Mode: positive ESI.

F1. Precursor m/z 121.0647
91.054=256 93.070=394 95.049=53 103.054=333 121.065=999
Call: Ion formula C8H9O+; adduct and structure open. tR 0.3 min.
Peak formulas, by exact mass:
- 121.065: C8H9O+ precursor
- 103.054: C8H7+ (loss of H2O)
- 95.049: C6H7O+ (loss of C2H2)
- 93.070: C7H9+ (loss of CO)
- 91.054: C7H7+ (loss of CH2O)

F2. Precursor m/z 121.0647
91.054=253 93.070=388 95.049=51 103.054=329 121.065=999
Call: Ion formula C8H9O+; adduct and structure open. tR 0.4 min.
Peak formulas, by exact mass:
- 121.065: C8H9O+ precursor
- 103.054: C8H7+ (loss of H2O)
- 95.049: C6H7O+ (loss of C2H2)
- 93.070: C7H9+ (loss of CO)
- 91.054: C7H7+ (loss of CH2O)

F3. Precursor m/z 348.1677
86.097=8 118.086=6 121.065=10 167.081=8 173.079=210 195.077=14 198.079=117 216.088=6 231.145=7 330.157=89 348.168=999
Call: Unknown. tR 0.5 min.

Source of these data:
Organism or sample type: Homo sapiens
Mass spectrometer: Q Exactive
Preparation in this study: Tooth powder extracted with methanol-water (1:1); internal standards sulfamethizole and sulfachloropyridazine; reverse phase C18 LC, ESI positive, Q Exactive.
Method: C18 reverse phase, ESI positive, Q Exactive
Extract: methanol-water (1:1)
Clinical group: no disease reported
Material: tooth powder
Data set: phase2 1000 teeth
Accession: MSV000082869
